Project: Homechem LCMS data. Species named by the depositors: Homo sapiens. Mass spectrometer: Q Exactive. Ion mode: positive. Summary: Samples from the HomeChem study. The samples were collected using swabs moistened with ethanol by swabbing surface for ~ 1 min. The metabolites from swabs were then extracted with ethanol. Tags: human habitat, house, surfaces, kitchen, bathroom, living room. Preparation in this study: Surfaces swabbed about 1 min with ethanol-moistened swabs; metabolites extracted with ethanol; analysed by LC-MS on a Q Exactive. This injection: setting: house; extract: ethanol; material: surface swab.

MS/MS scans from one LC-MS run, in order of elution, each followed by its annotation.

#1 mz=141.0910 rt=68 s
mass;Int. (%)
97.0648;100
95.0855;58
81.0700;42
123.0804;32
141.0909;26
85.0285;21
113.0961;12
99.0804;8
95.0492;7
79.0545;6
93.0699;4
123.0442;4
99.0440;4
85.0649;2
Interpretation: Composition C8H13O2+; not identified further.
Chance of each structure: 3-(oxan-2-yl)propanoic acid, O=C(O)CCC1CCCCO1 as [M+H-H2O]+ (0.22); Dimedone, CC1(C)CC(=O)CC(=O)C1 as [M+H]+ (0.10); 5-(1-hydroxy-2-methylpropyl)oxolan-2-one, CC(C)C(O)C1CCC(=O)O1 as [M+H-H2O]+ (0.06); other (0.62)
Annotated peaks: 79.0545 C6H7+ (C2H6O2 lost); 81.0700 C6H9+ (C2H4O2 lost); 85.0285 C4H5O2+ (C4H8 lost); 93.0699 C7H9+ (CH4O2 lost); 95.0492 C6H7O+ (C2H6O lost); 95.0855 C7H11+ (CH2O2 lost); 97.0648 C6H9O+ (C2H4O lost); 99.0804 C6H11O+ (C2H2O lost); 113.0961 C7H13O+ (CO lost); 141.0909 C8H13O2+ (precursor)

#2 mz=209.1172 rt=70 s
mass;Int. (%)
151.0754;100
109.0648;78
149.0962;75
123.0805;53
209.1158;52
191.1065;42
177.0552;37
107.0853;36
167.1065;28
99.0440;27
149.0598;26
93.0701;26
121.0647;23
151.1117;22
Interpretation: Composition C12H17O3+; not identified further.
Annotated peaks: 93.0701 C7H9+; 99.0440 C5H7O2+; 107.0853 C8H11+; 109.0648 C7H9O+; 121.0647 C8H9O+ (C4H8O2 lost); 149.0598 C9H9O2+ (C3H8O lost); 149.0962 C10H13O+ (C2H4O2 lost); 151.0754 C9H11O2+ (C3H6O lost); 151.1117 C10H15O+ (C2H2O2 lost); 167.1065 C10H15O2+ (C2H2O lost); 191.1065 C12H15O2+ (H2O lost); 209.1158 C12H17O3+ (precursor)

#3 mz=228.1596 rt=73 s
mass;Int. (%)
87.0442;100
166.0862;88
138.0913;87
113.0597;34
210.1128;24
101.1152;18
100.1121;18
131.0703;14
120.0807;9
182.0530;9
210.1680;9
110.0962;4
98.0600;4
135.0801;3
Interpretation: Composition C12H22NO3+; not identified further.
Annotated peaks: 87.0442 C4H7O2+; 100.1121 C6H14N+; 110.0962 C7H12N+; 113.0597 C6H9O2+; 120.0807 C8H10N+; 131.0703 C6H11O3+ (C6H11N lost); 138.0913 C8H12NO+ (C4H10O2 lost); 166.0862 C9H12NO2+ (C3H10O lost)

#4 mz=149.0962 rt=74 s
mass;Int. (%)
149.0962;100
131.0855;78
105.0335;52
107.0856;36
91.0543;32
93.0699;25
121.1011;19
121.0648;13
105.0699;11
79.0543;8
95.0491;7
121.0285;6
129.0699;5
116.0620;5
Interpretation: Composition C10H13O+; not identified further.
Annotated peaks: 79.0543 C6H7+ (C4H6O lost); 91.0543 C7H7+ (C3H6O lost); 93.0699 C7H9+ (C3H4O lost); 95.0491 C6H7O+ (C4H6 lost); 105.0335 C7H5O+ (C3H8 lost); 105.0699 C8H9+ (C2H4O lost); 107.0856 C8H11+ (C2H2O lost); 121.0648 C8H9O+ (C2H4 lost); 131.0855 C10H11+ (H2O lost); 149.0962 C10H13O+ (precursor)

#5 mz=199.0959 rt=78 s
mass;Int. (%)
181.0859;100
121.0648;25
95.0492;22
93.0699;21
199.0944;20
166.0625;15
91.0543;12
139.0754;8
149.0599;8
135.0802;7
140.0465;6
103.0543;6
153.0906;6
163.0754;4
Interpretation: Likely formula C10H14O4 ([M+H]+, ion C10H15O4+).
Annotated peaks: 91.0543 C7H7+; 93.0699 C7H9+; 95.0492 C6H7O+; 103.0543 C8H7+ (C2H8O4 lost); 121.0648 C8H9O+ (C2H6O3 lost); 139.0754 C8H11O2+ (C2H4O2 lost); 149.0599 C9H9O2+ (CH6O2 lost); 153.0906 C9H13O2+ (CH2O2 lost); 163.0754 C10H11O2+ (2 H2O lost); 166.0625 C9H10O3+•; 181.0859 C10H13O3+ (H2O lost); 199.0944 C10H15O4+ (precursor)

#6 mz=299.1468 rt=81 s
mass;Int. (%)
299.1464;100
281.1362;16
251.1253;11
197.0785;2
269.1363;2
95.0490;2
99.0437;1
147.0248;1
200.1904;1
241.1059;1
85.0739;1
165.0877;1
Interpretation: Likely formula C13H24O6 ([M+Na]+, ion C13H24NaO6+).
Annotated peaks: 95.0490 C6H7O+; 99.0437 C5H7O2+; 165.0877 C8H14NaO2+; 197.0785 C8H14NaO4+; 251.1253 C12H20NaO4+ (CH4O2 lost); 269.1363 C12H22NaO5+ (CH2O lost); 281.1362 C13H22NaO5+ (H2O lost); 299.1464 C13H24NaO6+ (precursor)

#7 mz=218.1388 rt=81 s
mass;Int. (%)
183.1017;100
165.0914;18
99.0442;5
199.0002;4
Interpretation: Composition C10H20NO4+; not identified further.
Chance of each structure for C10H16O4 [M+NH4]+: 4-(2,2-dimethyl-5-oxooxolan-3-yl)butanoic acid, CC1(C)OC(=O)CC1CCCC(=O)O (0.07); 2-(5-methyloxolan-2-yl)oxolane-3-carboxylic acid, CC1CCC(C2OCCC2C(=O)O)O1 (0.03); other (0.90)
Annotated peaks: 99.0442 C5H7O2+; 165.0914 C10H13O2+ (2 H2O + NH3 lost); 183.1017 C10H15O3+ (H2O + NH3 lost)

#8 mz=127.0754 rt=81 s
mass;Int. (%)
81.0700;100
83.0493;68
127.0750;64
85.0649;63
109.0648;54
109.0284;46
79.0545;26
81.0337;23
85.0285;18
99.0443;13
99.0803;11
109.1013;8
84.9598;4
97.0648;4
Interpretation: Composition C7H11O2+; not identified further.
Annotated peaks: 79.0545 C6H7+ (CH4O2 lost); 81.0337 C5H5O+ (C2H6O lost); 81.0700 C6H9+ (CH2O2 lost); 83.0493 C5H7O+ (C2H4O lost); 85.0285 C4H5O2+ (C3H6 lost); 85.0649 C5H9O+ (C2H2O lost); 99.0443 C5H7O2+ (C2H4 lost); 99.0803 C6H11O+ (CO lost); 109.0648 C7H9O+ (H2O lost); 127.0750 C7H11O2+ (precursor)

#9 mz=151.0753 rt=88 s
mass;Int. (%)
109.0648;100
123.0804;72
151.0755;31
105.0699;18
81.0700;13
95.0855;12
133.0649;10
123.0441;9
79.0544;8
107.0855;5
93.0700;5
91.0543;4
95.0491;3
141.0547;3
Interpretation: Composition C9H11O2+; not identified further.
Annotated peaks: 79.0544 C6H7+ (C3H4O2 lost); 81.0700 C6H9+ (C3H2O2 lost); 91.0543 C7H7+ (C2H4O2 lost); 93.0700 C7H9+ (C2H2O2 lost); 95.0855 C7H11+ (C2O2 lost); 105.0699 C8H9+ (CH2O2 lost); 107.0855 C8H11+ (CO2 lost); 109.0648 C7H9O+ (C2H2O lost); 123.0441 C7H7O2+ (C2H4 lost); 133.0649 C9H9O+ (H2O lost); 151.0755 C9H11O2+ (precursor)

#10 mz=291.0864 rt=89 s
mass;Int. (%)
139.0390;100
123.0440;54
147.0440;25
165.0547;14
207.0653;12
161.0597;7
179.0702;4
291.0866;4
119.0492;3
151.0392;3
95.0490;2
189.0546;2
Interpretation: [M+H]+, C15H14O6, Oc1cc(O)c2c(c1)OC(c1ccc(O)c(O)c1)C(O)C2, epicatechin [level 2] Could also be 3`,4,4`,5,7-Pentahydroxyflavan (Oc1cc(O)c2c(c1)OC(c1ccc(O)c(O)c1)CC2O).
Annotated peaks: 95.0490 C6H7O+; 119.0492 C8H7O+; 123.0440 C7H7O2+; 139.0390 C7H7O3+; 147.0440 C9H7O2+; 151.0392 C8H7O3+; 161.0597 C10H9O2+; 165.0547 C9H9O3+; 179.0702 C10H11O3+; 189.0546 C11H9O3+; 207.0653 C11H11O4+ (C4H4O2 lost); 291.0866 C15H15O6+ (precursor)

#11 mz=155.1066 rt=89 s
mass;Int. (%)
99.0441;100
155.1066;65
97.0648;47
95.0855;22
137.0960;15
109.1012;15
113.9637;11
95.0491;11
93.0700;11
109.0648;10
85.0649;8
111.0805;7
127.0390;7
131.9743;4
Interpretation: Composition C9H15O2+; not identified further.
Annotated peaks: 85.0649 C5H9O+ (C4H6O lost); 93.0700 C7H9+ (C2H6O2 lost); 95.0491 C6H7O+ (C3H8O lost); 95.0855 C7H11+ (C2H4O2 lost); 97.0648 C6H9O+ (C3H6O lost); 99.0441 C5H7O2+ (C4H8 lost); 109.0648 C7H9O+ (C2H6O lost); 109.1012 C8H13+ (CH2O2 lost); 111.0805 C7H11O+ (C2H4O lost); 137.0960 C9H13O+ (H2O lost); 155.1066 C9H15O2+ (precursor)

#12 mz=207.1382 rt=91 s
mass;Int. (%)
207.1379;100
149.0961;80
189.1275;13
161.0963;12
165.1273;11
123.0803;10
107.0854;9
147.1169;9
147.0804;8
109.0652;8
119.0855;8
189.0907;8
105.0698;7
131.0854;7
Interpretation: Likely formula C13H18O2 ([M+H]+, ion C13H19O2+).
Chance of each structure for C13H18O2 [M+H]+: 4-Oxo-b-ionone, CC(=O)C=CC1=C(C)C(=O)CCC1(C)C (0.07); CC1=CCC2(O1)C(C)=CC(=O)CC2(C)C (0.06); 3,5,5-trimethyl-4-[(E)-3-oxobut-1-enyl]cyclohex-3-en-1-one, CC(=O)C=CC1=C(C)CC(=O)CC1(C)C (0.05); other (0.82)
Annotated peaks: 105.0698 C8H9+; 107.0854 C8H11+; 109.0652 C7H9O+ (C6H10O lost); 119.0855 C9H11+ (C4H8O2 lost); 131.0854 C10H11+ (C3H8O2 lost); 147.0804 C10H11O+ (C3H8O lost); 147.1169 C11H15+ (C2H4O2 lost); 149.0961 C10H13O+ (C3H6O lost); 161.0963 C11H13O+ (C2H6O lost); 165.1273 C11H17O+ (C2H2O lost); 189.1275 C13H17O+ (H2O lost); 207.1379 C13H19O2+ (precursor)
